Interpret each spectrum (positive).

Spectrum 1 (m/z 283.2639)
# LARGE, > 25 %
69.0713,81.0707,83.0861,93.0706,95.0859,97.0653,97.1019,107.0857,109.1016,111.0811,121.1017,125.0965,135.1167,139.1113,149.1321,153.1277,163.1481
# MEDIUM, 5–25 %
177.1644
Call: C18H35O2+; most likely C18H34O2 as [M+H]+. No structure assigned. Class: Fatty Acyls. Estimated probability 0.86. RT 539 s.

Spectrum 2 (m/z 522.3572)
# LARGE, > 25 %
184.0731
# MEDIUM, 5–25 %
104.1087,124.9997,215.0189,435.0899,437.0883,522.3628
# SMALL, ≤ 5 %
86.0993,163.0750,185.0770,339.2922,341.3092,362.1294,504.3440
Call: Fragments: 504.3440 C26H51NO6P+, 184.0731 C5H15NO4P+, 124.9997 C2H6O4P+. C26H52NO7P, seen as [M+H]+: LPC 18:1. (lysophosphatidylcholine). RT 430 s.

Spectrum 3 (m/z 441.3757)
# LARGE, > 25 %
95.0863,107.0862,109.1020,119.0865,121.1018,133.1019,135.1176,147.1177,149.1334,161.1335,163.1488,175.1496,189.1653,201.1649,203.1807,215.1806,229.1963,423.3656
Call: Assigned ions: 203.1807 C15H23+, 163.1488 C12H19+. Soyaspongenol C, C30H48O2, [M+H]+, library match (level 2). SMILES OC1CCC2(C)C(CCC3(C)C2CC=C2C4CC(C)(C)C=CC4(C)CCC23C)C1(C)CO Isomers are not excluded. (Lipids and lipid-like molecules > Prenol lipids). RT 464 s.

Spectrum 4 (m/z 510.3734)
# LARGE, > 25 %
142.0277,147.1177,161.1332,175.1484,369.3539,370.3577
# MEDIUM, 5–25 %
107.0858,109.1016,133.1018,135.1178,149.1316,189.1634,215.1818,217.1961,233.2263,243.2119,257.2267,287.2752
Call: Fragment formulas: 369.3539 C27H45+, 161.1332 C12H17+, 147.1177 C11H15+, 142.0277 C2H9NO4P+. [M+H]+ of C29H52NO4P; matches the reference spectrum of CC(C)CCCC(C)C1CCC2C3CC=C4CC(OP(=O)(O)OCCN)CCC4(C)C3CCC12C. RT 498 s.

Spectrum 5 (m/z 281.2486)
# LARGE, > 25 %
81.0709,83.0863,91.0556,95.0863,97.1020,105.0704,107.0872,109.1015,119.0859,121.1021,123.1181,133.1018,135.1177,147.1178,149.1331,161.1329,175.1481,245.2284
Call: Fragments: 147.1178 C11H15+, 133.1018 C10H13+, 109.1015 C8H13+, 95.0863 C7H11+. The ion is C18H33O2+. Class: Fatty Acyls. Estimated probability 1.00. RT 511 s.

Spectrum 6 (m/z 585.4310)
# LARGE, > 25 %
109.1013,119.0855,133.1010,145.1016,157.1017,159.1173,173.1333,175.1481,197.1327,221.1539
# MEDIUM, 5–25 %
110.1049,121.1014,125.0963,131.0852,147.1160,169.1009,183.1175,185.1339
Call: Fragment formulas: 221.1539 C14H21O2+, 197.1327 C15H17+, 159.1173 C12H15+, 145.1016 C11H13+, 119.0855 C9H11+, 109.1013 C8H13+. Formula C40H56O3, ion [M+H]+. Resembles Antheraxanthin (C(=CC(C)=CC=CC(C)=CC=CC=C(C)C=CC=C(C)C=CC1=C(C)CC(O)CC1(C)C)C12OC1(C)CC(O)CC2(C)C) but not peak for peak; possibly an isomer. Class: Lipids and lipid-like molecules / Prenol lipids. RT 544 s.

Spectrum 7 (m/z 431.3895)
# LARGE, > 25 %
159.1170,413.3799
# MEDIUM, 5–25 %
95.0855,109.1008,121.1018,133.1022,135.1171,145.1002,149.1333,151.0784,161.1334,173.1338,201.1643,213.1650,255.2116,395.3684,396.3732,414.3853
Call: Fragment formulas: 413.3799 C29H49O+, 395.3684 C29H47+, 161.1334 C12H17+, 159.1170 C12H15+, 149.1333 C11H17+, 135.1171 C10H15+. C29H51O2+; most likely C29H50O2 as [M+H]+. No structure assigned. Class: Steroids and steroid derivatives. Estimated probability 0.73. RT 549 s.
Chance of each structure for C29H50O2 [M+H]+: CCC(CCC(C)C1CCC2C3CC4OC45CC(O)CCC5(C)C3CCC12C)C(C)C, p=0.09 | CCC(CCC(C)C1CCC2C3CC=C4CC(O)CCC4(CO)C3CCC12C)C(C)C, p=0.04 | something else, p=0.87

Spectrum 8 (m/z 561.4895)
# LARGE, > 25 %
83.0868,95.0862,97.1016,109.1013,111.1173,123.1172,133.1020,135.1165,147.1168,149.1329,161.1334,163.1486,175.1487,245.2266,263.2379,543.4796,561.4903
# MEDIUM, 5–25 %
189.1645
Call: Main product ions: 263.2379 C18H31O+, 245.2266 C18H29+. The ion is C36H65O4+. Class: Fatty Acyls. Estimated probability 1.00. RT 512 s.

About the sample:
Organism: Homo sapiens
Acquired on: maXis
Study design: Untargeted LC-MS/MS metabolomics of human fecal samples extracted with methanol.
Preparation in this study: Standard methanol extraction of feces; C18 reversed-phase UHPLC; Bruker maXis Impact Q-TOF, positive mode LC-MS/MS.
Extract: methanol
Material: feces
Method: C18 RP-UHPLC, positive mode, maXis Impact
Dataset: DDW fecal samples
MassIVE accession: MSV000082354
